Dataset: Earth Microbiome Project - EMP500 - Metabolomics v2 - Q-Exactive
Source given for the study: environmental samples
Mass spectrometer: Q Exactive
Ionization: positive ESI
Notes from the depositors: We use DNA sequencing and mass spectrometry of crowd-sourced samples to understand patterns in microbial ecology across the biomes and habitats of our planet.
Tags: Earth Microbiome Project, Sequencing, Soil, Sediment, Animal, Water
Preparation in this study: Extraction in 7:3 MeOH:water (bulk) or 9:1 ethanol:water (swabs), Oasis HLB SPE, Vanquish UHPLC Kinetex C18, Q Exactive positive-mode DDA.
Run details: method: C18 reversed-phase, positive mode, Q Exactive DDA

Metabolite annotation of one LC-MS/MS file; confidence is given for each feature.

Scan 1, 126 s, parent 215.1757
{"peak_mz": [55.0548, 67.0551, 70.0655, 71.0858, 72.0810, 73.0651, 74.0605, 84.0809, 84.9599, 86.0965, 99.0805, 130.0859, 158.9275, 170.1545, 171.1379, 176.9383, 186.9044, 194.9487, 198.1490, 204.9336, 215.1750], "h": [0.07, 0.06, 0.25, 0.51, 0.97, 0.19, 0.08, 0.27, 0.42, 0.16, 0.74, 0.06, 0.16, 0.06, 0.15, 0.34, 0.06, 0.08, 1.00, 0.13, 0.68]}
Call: Likely formula C11H22N2O2 ([M+H]+, ion C11H23N2O2+). Estimated probability 0.96.
Annotated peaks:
  m/z 55.0548 C4H7+
  m/z 67.0551 C5H7+
  m/z 70.0655 C4H8N+
  m/z 71.0858 C5H11+
  m/z 72.0810 C4H10N+
  m/z 73.0651 C4H9O+
  m/z 74.0605 C3H8NO+
  m/z 84.0809 C5H10N+
  m/z 86.0965 C5H12N+
  m/z 99.0805 C6H11O+
  m/z 130.0859 C6H12NO2+ (loss of C5H11N)
  m/z 170.1545 C10H20NO+ (loss of CH3NO)
  m/z 171.1379 C10H19O2+ (loss of CH4N2)
  m/z 198.1490 C11H20NO2+ (loss of NH3)
  m/z 215.1750 C11H23N2O2+ (precursor)
Chance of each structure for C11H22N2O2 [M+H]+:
  CCCCCC(=O)C(=O)NCCCCN (in silico), p=18%
  not listed, p=82%

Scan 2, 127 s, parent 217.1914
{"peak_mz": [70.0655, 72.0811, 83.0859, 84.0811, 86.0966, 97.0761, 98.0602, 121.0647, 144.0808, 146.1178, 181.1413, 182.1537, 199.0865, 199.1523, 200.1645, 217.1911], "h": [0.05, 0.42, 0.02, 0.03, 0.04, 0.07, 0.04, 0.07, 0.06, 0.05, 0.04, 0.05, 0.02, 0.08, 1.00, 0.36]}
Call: Tentative composition C11H25N2O2+. Estimated probability 0.78.
Annotated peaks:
  m/z 70.0655 C4H8N+
  m/z 72.0811 C4H10N+
  m/z 97.0761 C5H9N2+
  m/z 146.1178 C7H16NO2+ (loss of C4H9N)
  m/z 182.1537 C11H20NO+ (loss of H2O + NH3)
  m/z 200.1645 C11H22NO2+ (loss of NH3)
  m/z 217.1911 C11H25N2O2+ (precursor)

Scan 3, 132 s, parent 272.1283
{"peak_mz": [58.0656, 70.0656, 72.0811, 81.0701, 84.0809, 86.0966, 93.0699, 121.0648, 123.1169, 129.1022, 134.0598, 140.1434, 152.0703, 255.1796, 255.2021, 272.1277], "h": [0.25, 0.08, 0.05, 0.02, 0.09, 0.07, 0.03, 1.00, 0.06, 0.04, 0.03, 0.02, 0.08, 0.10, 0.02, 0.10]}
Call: The ion is C16H18NO3+. Estimated probability 1.00.
Annotated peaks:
  m/z 58.0656 C3H8N+
  m/z 70.0656 C4H8N+
  m/z 72.0811 C4H10N+
  m/z 84.0809 C5H10N+
  m/z 86.0966 C5H12N+
  m/z 121.0648 C8H9O+
  m/z 152.0703 C8H10NO2+
  m/z 272.1277 C16H18NO3+ (precursor)

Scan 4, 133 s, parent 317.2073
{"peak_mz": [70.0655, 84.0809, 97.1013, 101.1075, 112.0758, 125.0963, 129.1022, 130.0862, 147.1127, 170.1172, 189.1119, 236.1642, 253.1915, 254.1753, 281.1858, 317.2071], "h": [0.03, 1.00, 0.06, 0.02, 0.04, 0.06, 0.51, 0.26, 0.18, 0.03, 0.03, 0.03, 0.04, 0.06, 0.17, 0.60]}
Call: Likely formula C15H28N2O5 ([M+H]+, ion C15H29N2O5+). Class: Carboxylic acids and derivatives. Estimated probability 0.97.
Annotated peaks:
  m/z 84.0809 C5H10N+
  m/z 97.1013 C7H13+
  m/z 125.0963 C8H13O+
  m/z 129.1022 C6H13N2O+
  m/z 130.0862 C6H12NO2+
  m/z 147.1127 C6H15N2O2+
  m/z 254.1753 C14H24NO3+ (loss of CH5NO2)
  m/z 281.1858 C15H25N2O3+ (loss of 2 H2O)
  m/z 317.2071 C15H29N2O5+ (precursor)
Chance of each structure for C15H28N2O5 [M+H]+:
  9-[[(1S)-5-amino-1-carboxypentyl]amino]-9-oxononanoic acid, NCCCCC(NC(=O)CCCCCCCC(=O)O)C(=O)O (in silico), p=13%
  9-[[(5S)-5-amino-5-carboxypentyl]amino]-9-oxononanoic acid, NC(CCCCNC(=O)CCCCCCCC(=O)O)C(=O)O, p=8%
  not listed, p=79%

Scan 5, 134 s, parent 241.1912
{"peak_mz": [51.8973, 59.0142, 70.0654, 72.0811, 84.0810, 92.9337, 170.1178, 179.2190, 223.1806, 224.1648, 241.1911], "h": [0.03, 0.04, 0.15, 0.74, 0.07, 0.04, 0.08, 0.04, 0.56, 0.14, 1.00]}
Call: The ion is C13H25N2O2+. Estimated probability 0.96.
Annotated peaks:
  m/z 70.0654 C4H8N+
  m/z 72.0811 C4H10N+
  m/z 84.0810 C5H10N+
  m/z 170.1178 C9H16NO2+ (loss of C4H9N)
  m/z 223.1806 C13H23N2O+ (loss of H2O)
  m/z 224.1648 C13H22NO2+ (loss of NH3)
  m/z 241.1911 C13H25N2O2+ (precursor)

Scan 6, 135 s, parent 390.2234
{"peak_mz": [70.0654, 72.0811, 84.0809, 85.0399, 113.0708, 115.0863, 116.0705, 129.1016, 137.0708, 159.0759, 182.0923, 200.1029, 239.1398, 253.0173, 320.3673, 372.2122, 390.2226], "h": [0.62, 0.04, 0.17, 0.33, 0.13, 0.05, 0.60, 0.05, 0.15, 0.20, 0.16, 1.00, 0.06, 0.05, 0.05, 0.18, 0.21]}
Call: Tentative composition C17H32N3O7+. Estimated probability 0.79.
Annotated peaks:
  m/z 70.0654 C4H8N+
  m/z 72.0811 C4H10N+
  m/z 84.0809 C5H10N+
  m/z 85.0399 C3H5N2O+
  m/z 113.0708 C5H9N2O+
  m/z 115.0863 C5H11N2O+
  m/z 116.0705 C5H10NO2+
  m/z 129.1016 C6H13N2O+
  m/z 137.0708 C7H9N2O+
  m/z 159.0759 C6H11N2O3+
  m/z 182.0923 C8H12N3O2+
  m/z 200.1029 C8H14N3O3+
  m/z 239.1398 C12H19N2O3+
  m/z 372.2122 C17H30N3O6+ (loss of H2O)
  m/z 390.2226 C17H32N3O7+ (precursor)

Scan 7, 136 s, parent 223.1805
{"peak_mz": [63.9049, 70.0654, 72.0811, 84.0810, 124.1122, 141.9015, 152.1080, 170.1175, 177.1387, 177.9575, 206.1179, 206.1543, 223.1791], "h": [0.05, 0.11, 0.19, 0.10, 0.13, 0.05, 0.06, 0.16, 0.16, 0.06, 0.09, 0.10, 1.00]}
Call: The ion is C13H23N2O+. Estimated probability 0.97.
Annotated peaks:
  m/z 70.0654 C4H8N+
  m/z 72.0811 C4H10N+
  m/z 84.0810 C5H10N+
  m/z 124.1122 C8H14N+ (loss of C5H9NO)
  m/z 177.1387 C11H17N2+ (loss of C2H6O)
  m/z 206.1543 C13H20NO+ (loss of NH3)
  m/z 223.1791 C13H23N2O+ (precursor)

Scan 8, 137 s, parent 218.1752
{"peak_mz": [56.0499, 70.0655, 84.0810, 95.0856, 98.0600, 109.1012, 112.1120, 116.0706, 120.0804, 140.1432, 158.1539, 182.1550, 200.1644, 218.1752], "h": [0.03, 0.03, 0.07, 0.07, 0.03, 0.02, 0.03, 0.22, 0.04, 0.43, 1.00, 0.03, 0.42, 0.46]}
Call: Likely formula C11H23NO3 ([M+H]+, ion C11H24NO3+). Class: Carboxylic acids and derivatives. Estimated probability 0.98.
Annotated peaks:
  m/z 84.0810 C5H10N+
  m/z 95.0856 C7H11+
  m/z 116.0706 C5H10NO2+
  m/z 120.0804 C8H10N+ (loss of C3H14O3)
  m/z 140.1432 C9H18N+ (loss of C2H6O3)
  m/z 158.1539 C9H20NO+ (loss of C2H4O2)
  m/z 200.1644 C11H22NO2+ (loss of H2O)
  m/z 218.1752 C11H24NO3+ (precursor)

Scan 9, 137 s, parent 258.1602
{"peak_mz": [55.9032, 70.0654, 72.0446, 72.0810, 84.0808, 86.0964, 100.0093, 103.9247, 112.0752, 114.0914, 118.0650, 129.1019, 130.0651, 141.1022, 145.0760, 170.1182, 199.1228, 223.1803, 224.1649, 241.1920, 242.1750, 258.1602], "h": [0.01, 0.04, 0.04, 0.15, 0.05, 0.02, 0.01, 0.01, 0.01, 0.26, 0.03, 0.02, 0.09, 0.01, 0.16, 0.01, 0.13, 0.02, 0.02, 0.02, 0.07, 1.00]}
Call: The ion is C15H20N3O+. Estimated probability 0.94.
Annotated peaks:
  m/z 70.0654 C4H8N+
  m/z 72.0446 C3H6NO+
  m/z 72.0810 C4H10N+
  m/z 84.0808 C5H10N+
  m/z 86.0964 C5H12N+
  m/z 114.0914 C6H12NO+
  m/z 118.0650 C8H8N+
  m/z 129.1019 C6H13N2O+
  m/z 130.0651 C9H8N+
  m/z 141.1022 C7H13N2O+
  m/z 145.0760 C9H9N2+
  m/z 199.1228 C13H15N2+ (loss of C2H5NO)
  m/z 258.1602 C15H20N3O+ (precursor)

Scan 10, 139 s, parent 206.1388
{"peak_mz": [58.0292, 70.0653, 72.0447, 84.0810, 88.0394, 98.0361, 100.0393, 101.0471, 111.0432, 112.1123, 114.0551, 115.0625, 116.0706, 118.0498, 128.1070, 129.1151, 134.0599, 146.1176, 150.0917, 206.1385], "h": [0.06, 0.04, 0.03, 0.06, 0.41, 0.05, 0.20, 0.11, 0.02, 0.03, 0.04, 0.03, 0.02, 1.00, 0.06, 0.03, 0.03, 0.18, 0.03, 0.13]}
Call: The ion is C9H20NO4+. Estimated probability 0.99.
Annotated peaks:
  m/z 58.0292 C2H4NO+
  m/z 70.0653 C4H8N+
  m/z 84.0810 C5H10N+
  m/z 88.0394 C3H6NO2+
  m/z 100.0393 C4H6NO2+
  m/z 118.0498 C4H8NO3+ (loss of C5H12O)
  m/z 128.1070 C7H14NO+ (loss of C2H6O3)
  m/z 146.1176 C7H16NO2+ (loss of C2H4O2)
  m/z 206.1385 C9H20NO4+ (precursor)

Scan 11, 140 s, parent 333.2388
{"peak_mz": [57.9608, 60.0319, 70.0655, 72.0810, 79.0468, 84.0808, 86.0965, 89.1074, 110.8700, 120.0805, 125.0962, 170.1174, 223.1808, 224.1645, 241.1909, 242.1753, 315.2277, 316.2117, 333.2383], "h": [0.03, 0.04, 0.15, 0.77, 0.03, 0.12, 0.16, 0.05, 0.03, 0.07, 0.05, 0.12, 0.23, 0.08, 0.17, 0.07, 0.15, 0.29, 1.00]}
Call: Tentative composition C16H33N2O5+. Estimated probability 0.80.
Annotated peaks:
  m/z 70.0655 C4H8N+
  m/z 72.0810 C4H10N+
  m/z 84.0808 C5H10N+
  m/z 86.0965 C5H12N+
  m/z 89.1074 C4H13N2+
  m/z 120.0805 C8H10N+
  m/z 125.0962 C8H13O+
  m/z 170.1174 C9H16NO2+
  m/z 223.1808 C13H23N2O+
  m/z 224.1645 C13H22NO2+
  m/z 241.1909 C13H25N2O2+ (loss of C3H8O3)
  m/z 242.1753 C13H24NO3+ (loss of C3H9NO2)
  m/z 315.2277 C16H31N2O4+ (loss of H2O)
  m/z 316.2117 C16H30NO5+ (loss of NH3)
  m/z 333.2383 C16H33N2O5+ (precursor)
Chance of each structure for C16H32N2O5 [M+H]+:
  NCCCCNC(=O)CCCCCCCC(=O)OCC(O)CO (in silico), p=11%
  not listed, p=89%

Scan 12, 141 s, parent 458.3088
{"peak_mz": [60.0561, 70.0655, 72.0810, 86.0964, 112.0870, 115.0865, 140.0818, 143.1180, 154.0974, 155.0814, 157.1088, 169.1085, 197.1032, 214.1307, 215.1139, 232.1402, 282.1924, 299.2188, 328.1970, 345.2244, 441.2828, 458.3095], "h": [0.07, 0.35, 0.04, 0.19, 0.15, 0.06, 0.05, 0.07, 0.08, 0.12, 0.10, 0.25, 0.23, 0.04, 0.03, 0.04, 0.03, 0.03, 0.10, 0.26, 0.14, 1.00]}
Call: Likely formula C20H39N7O5 ([M+H]+, ion C20H40N7O5+). Estimated probability 0.93.
Annotated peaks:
  m/z 70.0655 C4H8N+
  m/z 72.0810 C4H10N+
  m/z 86.0964 C5H12N+
  m/z 112.0870 C5H10N3+
  m/z 115.0865 C5H11N2O+
  m/z 140.0818 C6H10N3O+
  m/z 143.1180 C7H15N2O+
  m/z 154.0974 C7H12N3O+
  m/z 155.0814 C7H11N2O2+
  m/z 157.1088 C6H13N4O+
  m/z 169.1085 C7H13N4O+
  m/z 197.1032 C8H13N4O2+
  m/z 215.1139 C8H15N4O3+
  m/z 232.1402 C8H18N5O3+
  m/z 282.1924 C13H24N5O2+
  m/z 299.2188 C13H27N6O2+
  m/z 328.1970 C14H26N5O4+
  m/z 345.2244 C14H29N6O4+
  m/z 441.2828 C20H37N6O5+ (loss of NH3)
  m/z 458.3095 C20H40N7O5+ (precursor)

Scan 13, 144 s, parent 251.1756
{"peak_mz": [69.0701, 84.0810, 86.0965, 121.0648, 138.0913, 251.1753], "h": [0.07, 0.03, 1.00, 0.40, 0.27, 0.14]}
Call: Likely formula C14H22N2O2 ([M+H]+, ion C14H23N2O2+). Class: Carboxylic acids and derivatives. Estimated probability 1.00.
Annotated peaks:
  m/z 69.0701 C5H9+
  m/z 86.0965 C5H12N+
  m/z 121.0648 C8H9O+
  m/z 138.0913 C8H12NO+
  m/z 251.1753 C14H23N2O2+ (precursor)

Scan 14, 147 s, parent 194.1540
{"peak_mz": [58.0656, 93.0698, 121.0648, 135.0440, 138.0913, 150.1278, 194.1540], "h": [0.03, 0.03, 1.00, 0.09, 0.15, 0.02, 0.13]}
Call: Likely formula C12H19NO ([M+H]+, ion C12H20NO+). Estimated probability 0.95.
Annotated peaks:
  m/z 121.0648 C8H9O+ (loss of C4H11N)
  m/z 138.0913 C8H12NO+ (loss of C4H8)
  m/z 194.1540 C12H20NO+ (precursor)
Chance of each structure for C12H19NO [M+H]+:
  4-[2-(butan-2-ylamino)ethyl]phenol, CCC(C)NCCc1ccc(O)cc1, p=18%
  not listed, p=82%

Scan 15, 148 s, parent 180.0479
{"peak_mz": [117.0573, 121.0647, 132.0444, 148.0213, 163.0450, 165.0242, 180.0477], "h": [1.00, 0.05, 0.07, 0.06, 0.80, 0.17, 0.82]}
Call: Likely formula C9H9NOS ([M+H]+, ion C9H10NOS+). Class: Indoles and derivatives. Estimated probability 0.99.
Annotated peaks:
  m/z 117.0573 C8H7N+•
  m/z 121.0647 C8H9O+ (loss of CHNS)
  m/z 132.0444 C8H6NO+ (loss of CH4S)
  m/z 148.0213 C8H6NS+ (loss of CH4O)
  m/z 163.0450 C9H9NS+•
  m/z 165.0242 C8H7NOS+•
  m/z 180.0477 C9H10NOS+ (precursor)
Chance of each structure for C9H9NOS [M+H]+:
  3-methylsulfinyl-1H-indole, CS(=O)c1c[nH]c2ccccc12, p=20%
  not listed, p=80%

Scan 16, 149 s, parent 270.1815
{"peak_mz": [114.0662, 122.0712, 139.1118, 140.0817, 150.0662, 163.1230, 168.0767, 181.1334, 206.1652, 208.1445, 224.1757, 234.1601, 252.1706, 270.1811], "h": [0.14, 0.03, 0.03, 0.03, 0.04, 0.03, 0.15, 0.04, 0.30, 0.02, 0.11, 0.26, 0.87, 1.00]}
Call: Likely formula C13H23N3O3 ([M+H]+, ion C13H24N3O3+). Estimated probability 0.97.
Annotated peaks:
  m/z 114.0662 C4H8N3O+
  m/z 168.0767 C7H10N3O2+
  m/z 181.1334 C10H17N2O+ (loss of C3H7NO2)
  m/z 206.1652 C12H20N3+ (loss of CH2O2 + H2O)
  m/z 224.1757 C12H22N3O+ (loss of CH2O2)
  m/z 234.1601 C13H20N3O+ (loss of 2 H2O)
  m/z 252.1706 C13H22N3O2+ (loss of H2O)
  m/z 270.1811 C13H24N3O3+ (precursor)

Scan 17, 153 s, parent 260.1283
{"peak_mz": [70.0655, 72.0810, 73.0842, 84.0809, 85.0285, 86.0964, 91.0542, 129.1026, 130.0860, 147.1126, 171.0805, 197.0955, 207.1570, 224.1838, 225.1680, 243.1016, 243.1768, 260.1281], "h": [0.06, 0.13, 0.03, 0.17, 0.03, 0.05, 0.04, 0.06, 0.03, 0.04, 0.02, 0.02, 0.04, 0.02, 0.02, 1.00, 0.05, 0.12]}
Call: The ion is C15H18NO3+. Estimated probability 0.99.
Annotated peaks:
  m/z 70.0655 C4H8N+
  m/z 72.0810 C4H10N+
  m/z 84.0809 C5H10N+
  m/z 86.0964 C5H12N+
  m/z 243.1016 C15H15O3+ (loss of NH3)
  m/z 260.1281 C15H18NO3+ (precursor)

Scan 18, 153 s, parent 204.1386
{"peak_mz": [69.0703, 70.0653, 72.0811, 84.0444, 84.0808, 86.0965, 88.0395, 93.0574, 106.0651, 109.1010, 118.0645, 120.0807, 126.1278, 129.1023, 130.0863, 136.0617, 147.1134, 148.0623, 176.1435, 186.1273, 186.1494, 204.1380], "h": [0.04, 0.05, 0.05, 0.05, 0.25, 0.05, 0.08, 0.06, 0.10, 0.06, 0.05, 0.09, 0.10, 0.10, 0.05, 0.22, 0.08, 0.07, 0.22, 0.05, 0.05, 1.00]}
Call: The ion is C13H18NO+. Estimated probability 0.97.
Annotated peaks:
  m/z 69.0703 C5H9+
  m/z 70.0653 C4H8N+
  m/z 72.0811 C4H10N+
  m/z 84.0444 C4H6NO+
  m/z 84.0808 C5H10N+
  m/z 86.0965 C5H12N+
  m/z 93.0574 C6H7N+•
  m/z 106.0651 C7H8N+ (loss of C6H10O)
  m/z 109.1010 C8H13+ (loss of C5H5NO)
  m/z 118.0645 C8H8N+ (loss of C5H10O)
  m/z 120.0807 C8H10N+ (loss of C5H8O)
  m/z 176.1435 C12H18N+ (loss of CO)
  m/z 186.1273 C13H16N+ (loss of H2O)
  m/z 204.1380 C13H18NO+ (precursor)
Chance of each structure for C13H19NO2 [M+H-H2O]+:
  8-pyridin-2-yloctanoic acid, O=C(O)CCCCCCCc1ccccn1, p=41%
  not listed, p=59%

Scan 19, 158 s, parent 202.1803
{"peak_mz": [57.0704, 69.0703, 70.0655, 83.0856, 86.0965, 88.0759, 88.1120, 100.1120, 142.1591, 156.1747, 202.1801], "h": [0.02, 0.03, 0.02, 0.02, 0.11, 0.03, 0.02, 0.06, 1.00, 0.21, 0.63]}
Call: Likely formula C11H23NO2 ([M+H]+, ion C11H24NO2+). Estimated probability 0.95.
Annotated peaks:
  m/z 86.0965 C5H12N+
  m/z 100.1120 C6H14N+
  m/z 142.1591 C9H20N+ (loss of C2H4O2)
  m/z 156.1747 C10H22N+ (loss of CH2O2)
  m/z 202.1801 C11H24NO2+ (precursor)

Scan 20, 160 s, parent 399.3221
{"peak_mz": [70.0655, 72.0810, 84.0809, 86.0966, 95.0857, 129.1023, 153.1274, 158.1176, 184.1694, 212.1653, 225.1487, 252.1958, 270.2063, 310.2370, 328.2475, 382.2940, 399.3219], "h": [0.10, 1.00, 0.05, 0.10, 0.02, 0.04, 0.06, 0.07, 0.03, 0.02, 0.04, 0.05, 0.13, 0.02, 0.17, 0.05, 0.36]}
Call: Best formula C22H42N2O4 as [M+H]+; not identified further.
Annotated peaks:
  m/z 70.0655 C4H8N+
  m/z 72.0810 C4H10N+
  m/z 84.0809 C5H10N+
  m/z 86.0966 C5H12N+
  m/z 129.1023 C6H13N2O+
  m/z 153.1274 C10H17O+
  m/z 158.1176 C8H16NO2+
  m/z 252.1958 C15H26NO2+
  m/z 270.2063 C15H28NO3+
  m/z 328.2475 C18H34NO4+ (loss of C4H9N)
  m/z 382.2940 C22H40NO4+ (loss of NH3)
  m/z 399.3219 C22H43N2O4+ (precursor)

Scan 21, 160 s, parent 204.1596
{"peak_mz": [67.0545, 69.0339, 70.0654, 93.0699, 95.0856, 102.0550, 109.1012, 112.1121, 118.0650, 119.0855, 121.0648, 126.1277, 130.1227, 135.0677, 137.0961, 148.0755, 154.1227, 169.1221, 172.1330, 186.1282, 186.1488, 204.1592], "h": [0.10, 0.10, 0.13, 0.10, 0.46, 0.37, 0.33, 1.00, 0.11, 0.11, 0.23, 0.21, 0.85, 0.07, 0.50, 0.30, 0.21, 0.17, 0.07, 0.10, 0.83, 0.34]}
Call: The ion is C10H22NO3+. Estimated probability 1.00.
Annotated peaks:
  m/z 67.0545 C5H7+
  m/z 69.0339 C4H5O+
  m/z 70.0654 C4H8N+
  m/z 93.0699 C7H9+
  m/z 95.0856 C7H11+
  m/z 102.0550 C4H8NO2+
  m/z 109.1012 C8H13+ (loss of C2H9NO3)
  m/z 112.1121 C7H14N+ (loss of C3H8O3)
  m/z 119.0855 C9H11+ (loss of CH11NO3)
  m/z 126.1277 C8H16N+ (loss of C2H6O3)
  m/z 130.1227 C7H16NO+ (loss of C3H6O2)
  m/z 137.0961 C9H13O+ (loss of CH9NO2)
  m/z 154.1227 C9H16NO+ (loss of CH6O2)
  m/z 169.1221 C10H17O2+ (loss of H2O + NH3)
  m/z 172.1330 C9H18NO2+ (loss of CH4O)
  m/z 186.1488 C10H20NO2+ (loss of H2O)
  m/z 204.1592 C10H22NO3+ (precursor)

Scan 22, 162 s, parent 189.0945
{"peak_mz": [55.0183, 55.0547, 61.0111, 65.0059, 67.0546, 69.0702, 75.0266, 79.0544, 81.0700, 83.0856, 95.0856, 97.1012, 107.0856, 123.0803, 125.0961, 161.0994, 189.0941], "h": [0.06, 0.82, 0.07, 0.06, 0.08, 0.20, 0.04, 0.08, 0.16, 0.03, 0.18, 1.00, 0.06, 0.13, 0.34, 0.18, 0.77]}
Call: The ion is C9H17O2S+. Estimated probability 0.94.
Annotated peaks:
  m/z 55.0183 C3H3O+
  m/z 55.0547 C4H7+
  m/z 61.0111 C2H5S+
  m/z 65.0059 CH5OS+
  m/z 67.0546 C5H7+
  m/z 69.0702 C5H9+
  m/z 79.0544 C6H7+
  m/z 81.0700 C6H9+
  m/z 95.0856 C7H11+ (loss of C2H6O2S)
  m/z 97.1012 C7H13+ (loss of C2H4O2S)
  m/z 107.0856 C8H11+ (loss of CH6O2S)
  m/z 123.0803 C8H11O+ (loss of CH6OS)
  m/z 125.0961 C8H13O+ (loss of CH4OS)
  m/z 161.0994 C8H17OS+ (loss of CO)
  m/z 189.0941 C9H17O2S+ (precursor)
Chance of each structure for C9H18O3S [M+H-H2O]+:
  C[S+]([O-])CCCCCCCC(=O)O (in silico), p=22%
  not listed, p=78%

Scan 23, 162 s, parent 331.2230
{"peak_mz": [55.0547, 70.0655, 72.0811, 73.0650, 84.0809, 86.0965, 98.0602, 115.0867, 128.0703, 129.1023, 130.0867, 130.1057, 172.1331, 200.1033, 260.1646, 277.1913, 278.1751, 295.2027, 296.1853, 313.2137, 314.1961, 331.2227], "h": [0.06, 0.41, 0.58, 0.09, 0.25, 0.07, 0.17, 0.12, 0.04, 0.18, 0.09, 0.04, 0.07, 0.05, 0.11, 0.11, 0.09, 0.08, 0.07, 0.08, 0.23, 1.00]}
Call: Tentative composition C16H31N2O5+. Estimated probability 0.51.
Annotated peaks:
  m/z 55.0547 C4H7+
  m/z 70.0655 C4H8N+
  m/z 72.0811 C4H10N+
  m/z 73.0650 C4H9O+
  m/z 84.0809 C5H10N+
  m/z 86.0965 C5H12N+
  m/z 98.0602 C5H8NO+
  m/z 115.0867 C5H11N2O+
  m/z 128.0703 C6H10NO2+
  m/z 129.1023 C6H13N2O+
  m/z 130.0867 C6H12NO2+
  m/z 172.1331 C9H18NO2+
  m/z 260.1646 C16H22NO2+ (loss of H9NO3)
  m/z 277.1913 C16H25N2O2+ (loss of 3 H2O)
  m/z 278.1751 C16H24NO3+ (loss of 2 H2O + NH3)
  m/z 296.1853 C16H26NO4+ (loss of H2O + NH3)
  m/z 314.1961 C16H28NO5+ (loss of NH3)
  m/z 331.2227 C16H31N2O5+ (precursor)

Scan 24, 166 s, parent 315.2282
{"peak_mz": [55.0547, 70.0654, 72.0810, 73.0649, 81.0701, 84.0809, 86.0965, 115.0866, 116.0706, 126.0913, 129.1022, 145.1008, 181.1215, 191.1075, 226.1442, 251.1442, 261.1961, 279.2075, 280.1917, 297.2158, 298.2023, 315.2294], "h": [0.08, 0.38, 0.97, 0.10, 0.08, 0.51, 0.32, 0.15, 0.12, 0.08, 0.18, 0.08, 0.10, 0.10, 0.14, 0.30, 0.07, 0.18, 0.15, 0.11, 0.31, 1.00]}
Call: Tentative composition C16H31N2O4+. Estimated probability 0.80.
Annotated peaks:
  m/z 55.0547 C4H7+
  m/z 70.0654 C4H8N+
  m/z 72.0810 C4H10N+
  m/z 73.0649 C4H9O+
  m/z 81.0701 C6H9+
  m/z 84.0809 C5H10N+
  m/z 86.0965 C5H12N+
  m/z 115.0866 C5H11N2O+
  m/z 116.0706 C5H10NO2+
  m/z 126.0913 C7H12NO+
  m/z 129.1022 C6H13N2O+
  m/z 145.1008 C11H13+
  m/z 181.1215 C11H17O2+
  m/z 226.1442 C12H20NO3+ (loss of C4H11NO)
  m/z 261.1961 C16H25N2O+ (loss of 3 H2O)
  m/z 279.2075 C16H27N2O2+ (loss of 2 H2O)
  m/z 315.2294 C16H31N2O4+ (precursor)

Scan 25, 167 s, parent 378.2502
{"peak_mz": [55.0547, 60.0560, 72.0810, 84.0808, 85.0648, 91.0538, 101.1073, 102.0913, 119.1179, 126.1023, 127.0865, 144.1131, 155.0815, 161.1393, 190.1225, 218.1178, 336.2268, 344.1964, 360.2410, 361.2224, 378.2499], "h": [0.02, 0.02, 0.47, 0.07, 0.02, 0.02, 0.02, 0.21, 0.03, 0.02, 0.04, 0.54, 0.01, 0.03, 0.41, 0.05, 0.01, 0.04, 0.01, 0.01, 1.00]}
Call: Likely formula C19H31N5O3 ([M+H]+, ion C19H32N5O3+). Class: Carboxylic acids and derivatives. Estimated probability 0.97.
Annotated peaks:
  m/z 72.0810 C4H10N+
  m/z 84.0808 C5H10N+
  m/z 101.1073 C5H13N2+
  m/z 102.0913 C5H12NO+
  m/z 119.1179 C5H15N2O+
  m/z 127.0865 C6H11N2O+
  m/z 144.1131 C6H14N3O+
  m/z 161.1393 C6H17N4O+
  m/z 190.1225 C12H16NO+
  m/z 218.1178 C13H16NO2+
  m/z 378.2499 C19H32N5O3+ (precursor)
